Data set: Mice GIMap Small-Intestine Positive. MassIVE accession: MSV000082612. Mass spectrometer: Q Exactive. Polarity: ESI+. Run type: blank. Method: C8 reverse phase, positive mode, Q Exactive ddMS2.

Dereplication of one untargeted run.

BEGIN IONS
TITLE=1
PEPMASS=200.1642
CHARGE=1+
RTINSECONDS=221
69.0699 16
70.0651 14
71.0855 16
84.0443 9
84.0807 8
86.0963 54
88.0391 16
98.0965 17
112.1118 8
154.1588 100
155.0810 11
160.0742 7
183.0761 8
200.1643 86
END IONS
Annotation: The ion is C11H22NO2+.
Annotated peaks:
  200.1643 C11H22NO2+ precursor
  154.1588 C10H20N+
  112.1118 C7H14N+
  98.0965 C6H12N+
  88.0391 C3H6NO2+
  86.0963 C5H12N+
  84.0807 C5H10N+
  84.0443 C4H6NO+
  71.0855 C5H11+
  70.0651 C4H8N+
  69.0699 C5H9+

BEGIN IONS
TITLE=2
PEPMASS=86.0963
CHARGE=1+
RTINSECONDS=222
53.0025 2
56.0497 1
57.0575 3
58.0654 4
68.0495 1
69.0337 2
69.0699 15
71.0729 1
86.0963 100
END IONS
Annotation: The ion is C5H12N+.
Annotated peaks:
  86.0963 C5H12N+ precursor
  69.0699 C5H9+
  58.0654 C3H8N+
  56.0497 C3H6N+

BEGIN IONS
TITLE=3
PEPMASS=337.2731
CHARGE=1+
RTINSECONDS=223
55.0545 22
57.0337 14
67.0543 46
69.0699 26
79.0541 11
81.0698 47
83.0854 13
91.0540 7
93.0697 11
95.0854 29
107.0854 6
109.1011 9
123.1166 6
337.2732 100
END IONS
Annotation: The ion is C21H37O3+.
Annotated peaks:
  337.2732 C21H37O3+ precursor
  123.1166 C9H15+
  109.1011 C8H13+
  107.0854 C8H11+
  95.0854 C7H11+
  93.0697 C7H9+
  91.0540 C7H7+
  83.0854 C6H11+
  81.0698 C6H9+
  79.0541 C6H7+
  69.0699 C5H9+
  67.0543 C5H7+
  57.0337 C3H5O+
  55.0545 C4H7+

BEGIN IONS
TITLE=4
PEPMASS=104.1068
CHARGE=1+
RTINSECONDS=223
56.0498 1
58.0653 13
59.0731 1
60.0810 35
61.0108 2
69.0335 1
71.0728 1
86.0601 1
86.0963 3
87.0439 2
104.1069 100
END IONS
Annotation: The ion is C5H14NO+. Likely class: Organonitrogen compounds. May be an in-source fragment.
Annotated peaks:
  104.1069 C5H14NO+ precursor
  86.0963 C5H12N+
  60.0810 C3H10N+
  58.0653 C3H8N+

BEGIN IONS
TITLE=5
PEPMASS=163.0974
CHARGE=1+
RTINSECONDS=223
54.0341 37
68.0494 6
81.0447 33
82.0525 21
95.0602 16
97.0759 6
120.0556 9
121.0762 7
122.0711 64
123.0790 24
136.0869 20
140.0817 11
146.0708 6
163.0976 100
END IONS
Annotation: The ion is C8H11N4+.
Annotated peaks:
  163.0976 C8H11N4+ precursor
  146.0708 C8H8N3+
  136.0869 C7H10N3+
  123.0790 C6H9N3+•
  122.0711 C6H8N3+
  121.0762 C7H9N2+
  120.0556 C6H6N3+
  97.0759 C5H9N2+
  95.0602 C5H7N2+
  81.0447 C4H5N2+
  68.0494 C4H6N+
  54.0341 C3H4N+

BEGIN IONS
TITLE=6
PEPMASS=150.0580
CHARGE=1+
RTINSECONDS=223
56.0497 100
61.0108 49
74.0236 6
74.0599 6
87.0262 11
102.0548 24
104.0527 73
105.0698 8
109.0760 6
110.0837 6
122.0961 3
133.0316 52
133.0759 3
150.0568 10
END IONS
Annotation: [M+H]+, C5H11NO2S, C(CC(N)C(=O)O)SC, Methionine [level 2].
Annotated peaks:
  150.0568 C5H12NO2S+ precursor
  133.0316 C5H9O2S+
  104.0527 C4H10NS+
  102.0548 C4H8NO2+
  87.0262 C4H7S+
  74.0599 C3H8NO+
  74.0236 C2H4NO2+
  61.0108 C2H5S+
  56.0497 C3H6N+

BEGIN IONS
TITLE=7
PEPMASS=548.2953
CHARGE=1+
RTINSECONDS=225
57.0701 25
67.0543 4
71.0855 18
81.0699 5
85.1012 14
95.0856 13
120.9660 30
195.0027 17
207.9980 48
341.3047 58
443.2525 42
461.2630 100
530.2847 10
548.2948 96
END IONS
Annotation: [M+Na]+ of LPS 18:0, C24H48NO9P.
Annotated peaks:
  548.2948 C24H48NNaO9P+ precursor
  530.2847 C24H46NNaO8P+
  461.2630 C21H43NaO7P+
  443.2525 C21H41NaO6P+
  341.3047 C21H41O3+
  207.9980 C3H8NNaO6P+
  195.0027 C3H9NaO6P+
  95.0856 C7H11+
  85.1012 C6H13+
  81.0699 C6H9+
  71.0855 C5H11+
  57.0701 C4H9+

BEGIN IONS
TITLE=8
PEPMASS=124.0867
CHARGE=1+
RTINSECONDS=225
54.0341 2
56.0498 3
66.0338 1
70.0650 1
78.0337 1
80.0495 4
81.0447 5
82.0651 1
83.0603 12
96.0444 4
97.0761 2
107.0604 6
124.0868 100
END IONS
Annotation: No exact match. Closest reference: 5-methylcytosine, Cc1cnc(=O)[nH]c1N ([M+H]+ 126.0662), shifted by -1.9793 (+CH2 -O). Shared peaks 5, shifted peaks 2. Ion C6H10N3+, neutral C6H9N3. The link is tentative.
Annotated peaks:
  124.0868 C6H10N3+ precursor
  107.0604 C6H7N2+
  83.0603 C4H7N2+
  81.0447 C4H5N2+
  80.0495 C5H6N+
  66.0338 C4H4N+
  56.0498 C3H6N+
  54.0341 C3H4N+

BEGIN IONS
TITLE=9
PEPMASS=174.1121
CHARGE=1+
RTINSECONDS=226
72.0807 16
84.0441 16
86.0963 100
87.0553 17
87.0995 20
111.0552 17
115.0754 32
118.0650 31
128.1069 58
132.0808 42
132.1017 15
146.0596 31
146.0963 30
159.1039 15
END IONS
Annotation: The ion is C8H16NO3+.
Annotated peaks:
  132.1017 C6H14NO2+
  128.1069 C7H14NO+
  115.0754 C6H11O2+
  86.0963 C5H12N+
  84.0441 C4H6NO+
  72.0807 C4H10N+
Possible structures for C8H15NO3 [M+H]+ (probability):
  N-Acetyl-allo-isoleucine, CCC(C)C(NC(C)=O)C(=O)O 23%
  N-acetyl-l-leucine, CC(=O)NC(CC(C)C)C(=O)O 14%
  not listed 63%

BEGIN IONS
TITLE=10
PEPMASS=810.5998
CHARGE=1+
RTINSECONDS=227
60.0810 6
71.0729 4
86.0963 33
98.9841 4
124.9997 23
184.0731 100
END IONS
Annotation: Fragments are those of a phosphatidylcholine. Mass fits PC 38:4, C46H84NO8P, as [M+H]+. Sum composition; the individual chains are not resolved.
Annotated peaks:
  184.0731 C5H15NO4P+
  124.9997 C2H6O4P+
  98.9841 H4O4P+
  86.0963 C5H12N+
  60.0810 C3H10N+

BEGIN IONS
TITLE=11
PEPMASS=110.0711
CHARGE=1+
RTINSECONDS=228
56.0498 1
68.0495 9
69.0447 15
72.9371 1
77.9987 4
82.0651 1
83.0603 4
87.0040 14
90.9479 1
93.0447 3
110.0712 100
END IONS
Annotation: The ion is C5H8N3+.
Annotated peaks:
  110.0712 C5H8N3+ precursor
  93.0447 C5H5N2+
  83.0603 C4H7N2+
  69.0447 C3H5N2+
  68.0495 C4H6N+

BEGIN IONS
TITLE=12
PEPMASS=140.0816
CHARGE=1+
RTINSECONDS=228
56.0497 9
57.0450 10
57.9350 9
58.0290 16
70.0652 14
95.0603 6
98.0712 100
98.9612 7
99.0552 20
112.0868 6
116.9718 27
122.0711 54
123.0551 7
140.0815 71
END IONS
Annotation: C6H10N3O+; most likely C6H9N3O as [M+H]+. No structure assigned.
Annotated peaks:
  140.0815 C6H10N3O+ precursor
  123.0551 C6H7N2O+
  122.0711 C6H8N3+
  112.0868 C5H10N3+
  99.0552 C4H7N2O+
  98.0712 C4H8N3+
  95.0603 C5H7N2+
  70.0652 C4H8N+
  58.0290 C2H4NO+
  57.0450 C2H5N2+
  56.0497 C3H6N+
